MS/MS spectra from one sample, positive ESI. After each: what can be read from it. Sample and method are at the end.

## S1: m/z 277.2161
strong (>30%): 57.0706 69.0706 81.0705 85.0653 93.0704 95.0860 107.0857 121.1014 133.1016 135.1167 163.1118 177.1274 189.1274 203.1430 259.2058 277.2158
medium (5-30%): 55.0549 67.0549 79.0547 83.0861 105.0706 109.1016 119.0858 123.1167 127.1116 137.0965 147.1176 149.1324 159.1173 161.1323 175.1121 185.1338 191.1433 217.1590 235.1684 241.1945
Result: Ion formula C18H29O2+; adduct and structure open. (p = 1.00). RT = 10.4 min.
Fragment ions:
- 277.2158: C18H29O2+ (precursor)
- 259.2058: C18H27O+
- 217.1590: C15H21O+
- 203.1430: C14H19O+
- 191.1433: C13H19O+
- 189.1274: C13H17O+
- 177.1274: C12H17O+
- 175.1121: C12H15O+
- 163.1118: C11H15O+
- 161.1323: C12H17+
- 159.1173: C12H15+
- 149.1324: C11H17+
- 147.1176: C11H15+
- 137.0965: C9H13O+
- 135.1167: C10H15+
- 133.1016: C10H13+
- 127.1116: C8H15O+
- 123.1167: C9H15+
- 121.1014: C9H13+
- 119.0858: C9H11+
- 109.1016: C8H13+
- 107.0857: C8H11+
- 105.0706: C8H9+
- 95.0860: C7H11+
- 93.0704: C7H9+
- 85.0653: C5H9O+
- 83.0861: C6H11+
- 81.0705: C6H9+
- 79.0547: C6H7+
- 69.0706: C5H9+
- 67.0549: C5H7+
- 57.0706: C4H9+
- 55.0549: C4H7+

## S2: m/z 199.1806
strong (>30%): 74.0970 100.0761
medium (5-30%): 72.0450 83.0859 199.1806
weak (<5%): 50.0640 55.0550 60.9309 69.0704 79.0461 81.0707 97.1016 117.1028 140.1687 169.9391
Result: C11H23N2O+; most likely C11H22N2O as [M+H]+. No structure assigned. Likely class: Organic carbonic acids and derivatives. (p = 0.96). RT = 10.6 min.
Fragment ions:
- 199.1806: C11H23N2O+ (precursor)
- 100.0761: C5H10NO+
- 83.0859: C6H11+
- 74.0970: C4H12N+
- 72.0450: C3H6NO+
Candidates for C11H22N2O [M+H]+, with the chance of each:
- 0.20 3-cyclohexyl-1,1-diethylurea, CCN(CC)C(=O)NC1CCCCC1
- 0.80 none of these

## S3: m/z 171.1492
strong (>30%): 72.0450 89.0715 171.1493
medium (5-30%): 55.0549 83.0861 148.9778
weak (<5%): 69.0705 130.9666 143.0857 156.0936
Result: C9H19N2O+; most likely C9H18N2O as [M+H]+. No structure assigned. (p = 0.90). RT = 10.5 min.
Fragment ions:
- 171.1493: C9H19N2O+ (precursor)
- 89.0715: C3H9N2O+
- 83.0861: C6H11+
- 72.0450: C3H6NO+
- 55.0549: C4H7+
Candidates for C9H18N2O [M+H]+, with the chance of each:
- 0.28 3-Cyclohexyl-1,1-dimethylurea, CN(C)C(=O)NC1CCCCC1
- 0.72 none of these

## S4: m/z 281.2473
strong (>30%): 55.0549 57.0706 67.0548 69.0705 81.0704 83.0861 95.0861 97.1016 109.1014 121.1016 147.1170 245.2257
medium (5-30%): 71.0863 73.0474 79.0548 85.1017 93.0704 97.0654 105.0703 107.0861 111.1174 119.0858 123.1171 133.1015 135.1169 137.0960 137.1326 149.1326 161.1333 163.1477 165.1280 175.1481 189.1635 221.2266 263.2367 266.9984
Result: Ion formula C18H33O2+; adduct and structure open. Likely class: Fatty Acyls. (p = 1.00). RT = 10.4 min.
Fragment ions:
- 263.2367: C18H31O+
- 221.2266: C16H29+
- 165.1280: C11H17O+
- 163.1477: C12H19+
- 149.1326: C11H17+
- 147.1170: C11H15+
- 137.1326: C10H17+
- 137.0960: C9H13O+
- 135.1169: C10H15+
- 133.1015: C10H13+
- 123.1171: C9H15+
- 121.1016: C9H13+
- 119.0858: C9H11+
- 111.1174: C8H15+
- 109.1014: C8H13+
- 107.0861: C8H11+
- 105.0703: C8H9+
- 97.1016: C7H13+
- 97.0654: C6H9O+
- 95.0861: C7H11+
- 93.0704: C7H9+
- 85.1017: C6H13+
- 83.0861: C6H11+
- 81.0704: C6H9+
- 79.0548: C6H7+
- 71.0863: C5H11+
- 69.0705: C5H9+
- 67.0548: C5H7+
- 57.0706: C4H9+
- 55.0549: C4H7+

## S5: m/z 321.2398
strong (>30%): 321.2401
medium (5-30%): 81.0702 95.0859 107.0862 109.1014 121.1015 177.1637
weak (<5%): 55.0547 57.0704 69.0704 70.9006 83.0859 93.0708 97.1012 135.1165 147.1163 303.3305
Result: Ion formula C18H34NaO3+; adduct and structure open. Another ion of the same compound would help confirm this. (p = 0.95). RT = 10.5 min.
Fragment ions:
- 321.2401: C18H34NaO3+ (precursor)
- 177.1637: C13H21+
- 147.1163: C11H15+
- 135.1165: C10H15+
- 121.1015: C9H13+
- 109.1014: C8H13+
- 107.0862: C8H11+
- 97.1012: C7H13+
- 95.0859: C7H11+
- 93.0708: C7H9+
- 83.0859: C6H11+
- 81.0702: C6H9+
- 69.0704: C5H9+
- 57.0704: C4H9+
- 55.0547: C4H7+

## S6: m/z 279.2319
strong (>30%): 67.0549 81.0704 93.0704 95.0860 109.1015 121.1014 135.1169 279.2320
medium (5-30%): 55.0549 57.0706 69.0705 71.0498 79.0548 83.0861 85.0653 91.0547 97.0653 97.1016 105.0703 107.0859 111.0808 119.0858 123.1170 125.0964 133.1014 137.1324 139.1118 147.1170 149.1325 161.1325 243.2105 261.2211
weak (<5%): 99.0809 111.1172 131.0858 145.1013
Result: Ion formula C18H31O2+; adduct and structure open. (p = 1.00). RT = 10.5 min.
Fragment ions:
- 279.2320: C18H31O2+ (precursor)
- 261.2211: C18H29O+
- 243.2105: C18H27+
- 161.1325: C12H17+
- 149.1325: C11H17+
- 147.1170: C11H15+
- 145.1013: C11H13+
- 139.1118: C9H15O+
- 137.1324: C10H17+
- 135.1169: C10H15+
- 133.1014: C10H13+
- 131.0858: C10H11+
- 125.0964: C8H13O+
- 123.1170: C9H15+
- 121.1014: C9H13+
- 119.0858: C9H11+
- 111.1172: C8H15+
- 111.0808: C7H11O+
- 109.1015: C8H13+
- 107.0859: C8H11+
- 105.0703: C8H9+
- 99.0809: C6H11O+
- 97.1016: C7H13+
- 97.0653: C6H9O+
- 95.0860: C7H11+
- 93.0704: C7H9+
- 91.0547: C7H7+
- 85.0653: C5H9O+
- 83.0861: C6H11+
- 81.0704: C6H9+
- 79.0548: C6H7+
- 71.0498: C4H7O+
- 69.0705: C5H9+
- 67.0549: C5H7+
- 57.0706: C4H9+
- 55.0549: C4H7+

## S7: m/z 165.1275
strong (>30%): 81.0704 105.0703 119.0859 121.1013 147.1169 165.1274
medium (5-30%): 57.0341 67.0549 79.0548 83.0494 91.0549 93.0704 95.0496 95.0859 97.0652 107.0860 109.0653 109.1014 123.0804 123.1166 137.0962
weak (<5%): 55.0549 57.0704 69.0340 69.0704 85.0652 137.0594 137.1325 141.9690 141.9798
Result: C11H17O+; most likely C11H16O as [M+H]+. No structure assigned. Likely class: Organooxygen compounds. (p = 0.82). RT = 10.5 min.
Fragment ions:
- 165.1274: C11H17O+ (precursor)
- 147.1169: C11H15+
- 137.0962: C9H13O+
- 123.1166: C9H15+
- 123.0804: C8H11O+
- 121.1013: C9H13+
- 119.0859: C9H11+
- 109.1014: C8H13+
- 109.0653: C7H9O+
- 107.0860: C8H11+
- 105.0703: C8H9+
- 97.0652: C6H9O+
- 95.0859: C7H11+
- 95.0496: C6H7O+
- 93.0704: C7H9+
- 91.0549: C7H7+
- 85.0652: C5H9O+
- 83.0494: C5H7O+
- 81.0704: C6H9+
- 79.0548: C6H7+
- 69.0704: C5H9+
- 69.0340: C4H5O+
- 67.0549: C5H7+
- 57.0341: C3H5O+
- 55.0549: C4H7+
Candidates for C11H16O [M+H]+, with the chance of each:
- 0.10 bicyclo[5.3.1]undec-7-en-2-one, O=C1CCCCC2=CCCC1C2
- 0.90 none of these

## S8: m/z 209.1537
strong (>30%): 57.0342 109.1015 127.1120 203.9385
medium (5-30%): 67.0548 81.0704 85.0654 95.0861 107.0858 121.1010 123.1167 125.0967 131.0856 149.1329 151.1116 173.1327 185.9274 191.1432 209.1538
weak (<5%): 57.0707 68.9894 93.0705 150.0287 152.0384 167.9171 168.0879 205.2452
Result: Ion formula C13H21O2+; adduct and structure open. (p = 0.99). RT = 10.6 min.
Fragment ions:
- 209.1538: C13H21O2+ (precursor)
- 191.1432: C13H19O+
- 173.1327: C13H17+
- 151.1116: C10H15O+
- 149.1329: C11H17+
- 131.0856: C10H11+
- 127.1120: C8H15O+
- 125.0967: C8H13O+
- 123.1167: C9H15+
- 121.1010: C9H13+
- 109.1015: C8H13+
- 107.0858: C8H11+
- 95.0861: C7H11+
- 93.0705: C7H9+
- 85.0654: C5H9O+
- 81.0704: C6H9+
- 67.0548: C5H7+
- 57.0707: C4H9+
- 57.0342: C3H5O+

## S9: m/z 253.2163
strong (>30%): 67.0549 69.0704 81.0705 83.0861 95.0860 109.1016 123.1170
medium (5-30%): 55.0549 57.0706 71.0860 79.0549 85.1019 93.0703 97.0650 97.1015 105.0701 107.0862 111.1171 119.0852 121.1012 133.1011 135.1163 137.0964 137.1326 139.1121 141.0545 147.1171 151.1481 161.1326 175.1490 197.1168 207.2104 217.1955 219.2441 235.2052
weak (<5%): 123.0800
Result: Ion formula C16H29O2+; adduct and structure open. Likely class: Fatty Acyls. (p = 1.00). RT = 10.5 min.
Fragment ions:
- 217.1955: C16H25+
- 207.2104: C15H27+
- 175.1490: C13H19+
- 151.1481: C11H19+
- 139.1121: C9H15O+
- 137.1326: C10H17+
- 137.0964: C9H13O+
- 135.1163: C10H15+
- 133.1011: C10H13+
- 123.1170: C9H15+
- 123.0800: C8H11O+
- 121.1012: C9H13+
- 119.0852: C9H11+
- 111.1171: C8H15+
- 109.1016: C8H13+
- 107.0862: C8H11+
- 105.0701: C8H9+
- 97.1015: C7H13+
- 97.0650: C6H9O+
- 95.0860: C7H11+
- 93.0703: C7H9+
- 85.1019: C6H13+
- 83.0861: C6H11+
- 81.0705: C6H9+
- 79.0549: C6H7+
- 71.0860: C5H11+
- 69.0704: C5H9+
- 67.0549: C5H7+
- 57.0706: C4H9+
- 55.0549: C4H7+

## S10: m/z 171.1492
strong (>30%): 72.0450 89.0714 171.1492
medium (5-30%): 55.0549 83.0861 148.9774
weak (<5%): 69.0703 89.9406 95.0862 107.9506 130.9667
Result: C9H19N2O+; most likely C9H18N2O as [M+H]+. No structure assigned. (p = 0.90). RT = 10.6 min.
Fragment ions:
- 171.1492: C9H19N2O+ (precursor)
- 89.0714: C3H9N2O+
- 83.0861: C6H11+
- 72.0450: C3H6NO+
- 55.0549: C4H7+
Candidates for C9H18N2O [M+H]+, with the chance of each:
- 0.28 3-Cyclohexyl-1,1-dimethylurea, CN(C)C(=O)NC1CCCCC1
- 0.72 none of these

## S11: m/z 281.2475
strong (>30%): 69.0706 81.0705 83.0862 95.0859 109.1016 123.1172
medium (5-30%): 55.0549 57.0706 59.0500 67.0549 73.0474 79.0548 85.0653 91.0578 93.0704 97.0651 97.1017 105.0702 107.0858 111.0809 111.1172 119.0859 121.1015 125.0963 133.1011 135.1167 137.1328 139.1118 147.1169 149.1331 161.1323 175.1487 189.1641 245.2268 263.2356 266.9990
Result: Ion formula C18H33O2+; adduct and structure open. Likely class: Fatty Acyls. (p = 1.00). RT = 10.6 min.
Fragment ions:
- 245.2268: C18H29+
- 149.1331: C11H17+
- 147.1169: C11H15+
- 139.1118: C9H15O+
- 137.1328: C10H17+
- 135.1167: C10H15+
- 133.1011: C10H13+
- 125.0963: C8H13O+
- 123.1172: C9H15+
- 121.1015: C9H13+
- 119.0859: C9H11+
- 111.1172: C8H15+
- 111.0809: C7H11O+
- 109.1016: C8H13+
- 107.0858: C8H11+
- 105.0702: C8H9+
- 97.1017: C7H13+
- 97.0651: C6H9O+
- 95.0859: C7H11+
- 93.0704: C7H9+
- 85.0653: C5H9O+
- 83.0862: C6H11+
- 81.0705: C6H9+
- 79.0548: C6H7+
- 69.0706: C5H9+
- 67.0549: C5H7+
- 59.0500: C3H7O+
- 57.0706: C4H9+
- 55.0549: C4H7+

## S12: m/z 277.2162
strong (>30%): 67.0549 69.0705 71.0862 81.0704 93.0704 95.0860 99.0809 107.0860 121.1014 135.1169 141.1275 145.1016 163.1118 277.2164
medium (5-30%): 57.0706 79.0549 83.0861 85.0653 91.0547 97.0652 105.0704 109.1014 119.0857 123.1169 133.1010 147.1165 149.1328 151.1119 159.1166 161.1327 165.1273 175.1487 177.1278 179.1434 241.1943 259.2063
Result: Ion formula C18H29O2+; adduct and structure open. (p = 1.00). RT = 10.6 min.
Fragment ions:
- 277.2164: C18H29O2+ (precursor)
- 259.2063: C18H27O+
- 179.1434: C12H19O+
- 177.1278: C12H17O+
- 175.1487: C13H19+
- 165.1273: C11H17O+
- 163.1118: C11H15O+
- 161.1327: C12H17+
- 159.1166: C12H15+
- 151.1119: C10H15O+
- 149.1328: C11H17+
- 147.1165: C11H15+
- 145.1016: C11H13+
- 141.1275: C9H17O+
- 135.1169: C10H15+
- 133.1010: C10H13+
- 123.1169: C9H15+
- 121.1014: C9H13+
- 119.0857: C9H11+
- 109.1014: C8H13+
- 107.0860: C8H11+
- 105.0704: C8H9+
- 99.0809: C6H11O+
- 97.0652: C6H9O+
- 95.0860: C7H11+
- 93.0704: C7H9+
- 91.0547: C7H7+
- 85.0653: C5H9O+
- 83.0861: C6H11+
- 81.0704: C6H9+
- 79.0549: C6H7+
- 71.0862: C5H11+
- 69.0705: C5H9+
- 67.0549: C5H7+
- 57.0706: C4H9+

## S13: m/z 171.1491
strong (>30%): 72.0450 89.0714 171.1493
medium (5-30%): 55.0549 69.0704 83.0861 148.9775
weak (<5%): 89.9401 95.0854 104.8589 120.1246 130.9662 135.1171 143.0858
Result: C9H19N2O+; most likely C9H18N2O as [M+H]+. No structure assigned. (p = 0.90). RT = 10.4 min.
Fragment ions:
- 171.1493: C9H19N2O+ (precursor)
- 89.0714: C3H9N2O+
- 83.0861: C6H11+
- 72.0450: C3H6NO+
- 69.0704: C5H9+
- 55.0549: C4H7+
Candidates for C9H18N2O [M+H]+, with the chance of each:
- 0.28 3-Cyclohexyl-1,1-dimethylurea, CN(C)C(=O)NC1CCCCC1
- 0.72 none of these

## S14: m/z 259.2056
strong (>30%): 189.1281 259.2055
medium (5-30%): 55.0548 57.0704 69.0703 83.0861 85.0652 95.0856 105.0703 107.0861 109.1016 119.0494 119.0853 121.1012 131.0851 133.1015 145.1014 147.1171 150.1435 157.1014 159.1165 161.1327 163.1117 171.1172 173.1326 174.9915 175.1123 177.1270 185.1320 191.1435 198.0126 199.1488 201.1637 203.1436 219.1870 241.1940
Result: Ion formula C18H27O+; adduct and structure open. (p = 1.00). RT = 10.4 min.
Fragment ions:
- 259.2055: C18H27O+ (precursor)
- 203.1436: C14H19O+
- 201.1637: C15H21+
- 199.1488: C15H19+
- 191.1435: C13H19O+
- 189.1281: C13H17O+
- 177.1270: C12H17O+
- 175.1123: C12H15O+
- 173.1326: C13H17+
- 171.1172: C13H15+
- 163.1117: C11H15O+
- 161.1327: C12H17+
- 159.1165: C12H15+
- 157.1014: C12H13+
- 147.1171: C11H15+
- 145.1014: C11H13+
- 133.1015: C10H13+
- 131.0851: C10H11+
- 121.1012: C9H13+
- 119.0853: C9H11+
- 119.0494: C8H7O+
- 109.1016: C8H13+
- 107.0861: C8H11+
- 105.0703: C8H9+
- 95.0856: C7H11+
- 85.0652: C5H9O+
- 83.0861: C6H11+
- 69.0703: C5H9+
- 57.0704: C4H9+
- 55.0548: C4H7+

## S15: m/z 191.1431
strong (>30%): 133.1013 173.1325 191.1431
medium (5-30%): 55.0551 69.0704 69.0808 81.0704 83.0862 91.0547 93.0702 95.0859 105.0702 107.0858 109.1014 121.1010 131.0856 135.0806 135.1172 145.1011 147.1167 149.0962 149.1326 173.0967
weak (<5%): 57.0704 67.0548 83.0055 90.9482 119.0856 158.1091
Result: Ion formula C13H19O+; adduct and structure open. (p = 1.00). RT = 10.6 min.
Fragment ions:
- 191.1431: C13H19O+ (precursor)
- 173.1325: C13H17+
- 149.1326: C11H17+
- 149.0962: C10H13O+
- 147.1167: C11H15+
- 145.1011: C11H13+
- 135.1172: C10H15+
- 135.0806: C9H11O+
- 133.1013: C10H13+
- 131.0856: C10H11+
- 121.1010: C9H13+
- 119.0856: C9H11+
- 109.1014: C8H13+
- 107.0858: C8H11+
- 105.0702: C8H9+
- 95.0859: C7H11+
- 93.0702: C7H9+
- 91.0547: C7H7+
- 83.0862: C6H11+
- 81.0704: C6H9+
- 69.0704: C5H9+
- 67.0548: C5H7+
- 57.0704: C4H9+
- 55.0551: C4H7+

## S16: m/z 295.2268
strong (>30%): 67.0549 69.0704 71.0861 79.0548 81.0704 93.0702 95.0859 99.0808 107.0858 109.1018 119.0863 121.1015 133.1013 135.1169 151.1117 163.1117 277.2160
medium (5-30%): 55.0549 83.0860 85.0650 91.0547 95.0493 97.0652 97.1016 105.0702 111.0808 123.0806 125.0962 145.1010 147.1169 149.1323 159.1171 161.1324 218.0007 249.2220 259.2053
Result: Ion formula C18H31O3+; adduct and structure open. (p = 1.00). RT = 10.6 min.
Fragment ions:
- 277.2160: C18H29O2+
- 249.2220: C17H29O+
- 163.1117: C11H15O+
- 161.1324: C12H17+
- 159.1171: C12H15+
- 151.1117: C10H15O+
- 149.1323: C11H17+
- 147.1169: C11H15+
- 145.1010: C11H13+
- 135.1169: C10H15+
- 133.1013: C10H13+
- 125.0962: C8H13O+
- 123.0806: C8H11O+
- 121.1015: C9H13+
- 119.0863: C9H11+
- 111.0808: C7H11O+
- 109.1018: C8H13+
- 107.0858: C8H11+
- 105.0702: C8H9+
- 99.0808: C6H11O+
- 97.1016: C7H13+
- 97.0652: C6H9O+
- 95.0859: C7H11+
- 95.0493: C6H7O+
- 93.0702: C7H9+
- 91.0547: C7H7+
- 85.0650: C5H9O+
- 83.0860: C6H11+
- 81.0704: C6H9+
- 79.0548: C6H7+
- 71.0861: C5H11+
- 69.0704: C5H9+
- 67.0549: C5H7+
- 55.0549: C4H7+

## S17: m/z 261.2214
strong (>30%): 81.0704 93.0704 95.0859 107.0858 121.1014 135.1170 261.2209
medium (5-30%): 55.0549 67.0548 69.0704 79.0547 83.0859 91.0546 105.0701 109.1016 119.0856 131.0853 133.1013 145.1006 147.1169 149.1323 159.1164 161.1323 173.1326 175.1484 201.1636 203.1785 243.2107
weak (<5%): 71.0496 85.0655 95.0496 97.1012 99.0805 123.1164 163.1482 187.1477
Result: Ion formula C18H29O+; adduct and structure open. (p = 1.00). RT = 10.5 min.
Fragment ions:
- 261.2209: C18H29O+ (precursor)
- 243.2107: C18H27+
- 201.1636: C15H21+
- 187.1477: C14H19+
- 175.1484: C13H19+
- 173.1326: C13H17+
- 163.1482: C12H19+
- 161.1323: C12H17+
- 159.1164: C12H15+
- 149.1323: C11H17+
- 147.1169: C11H15+
- 145.1006: C11H13+
- 135.1170: C10H15+
- 133.1013: C10H13+
- 131.0853: C10H11+
- 121.1014: C9H13+
- 119.0856: C9H11+
- 109.1016: C8H13+
- 107.0858: C8H11+
- 105.0701: C8H9+
- 95.0859: C7H11+
- 93.0704: C7H9+
- 91.0546: C7H7+
- 83.0859: C6H11+
- 81.0704: C6H9+
- 79.0547: C6H7+
- 71.0496: C4H7O+
- 69.0704: C5H9+
- 67.0548: C5H7+
- 55.0549: C4H7+

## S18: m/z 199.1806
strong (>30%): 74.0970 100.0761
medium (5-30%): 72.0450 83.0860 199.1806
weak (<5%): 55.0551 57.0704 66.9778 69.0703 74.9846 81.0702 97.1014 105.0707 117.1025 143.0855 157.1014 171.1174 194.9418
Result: C11H23N2O+; most likely C11H22N2O as [M+H]+. No structure assigned. (p = 0.95). RT = 10.5 min.
Fragment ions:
- 199.1806: C11H23N2O+ (precursor)
- 100.0761: C5H10NO+
- 83.0860: C6H11+
- 74.0970: C4H12N+
- 72.0450: C3H6NO+
- 69.0703: C5H9+
- 55.0551: C4H7+
Candidates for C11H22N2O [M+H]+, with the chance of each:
- 0.20 3-cyclohexyl-1,1-diethylurea, CCN(CC)C(=O)NC1CCCCC1
- 0.80 none of these

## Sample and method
Species: Fischerella muscicola PCC 7414
Mass spectrometer: Q Exactive HF
Study design: Twenty cyanobacterial strains were grown in shaking flasks to build reference metabolomes for microbeMASST. Supernatants were extracted by solid phase extraction and cell pellets with 80% methanol, so each strain is measured in two extract types.
Setting: shaking flask culture
Extract: solid phase extraction
Material: culture supernatant
Title: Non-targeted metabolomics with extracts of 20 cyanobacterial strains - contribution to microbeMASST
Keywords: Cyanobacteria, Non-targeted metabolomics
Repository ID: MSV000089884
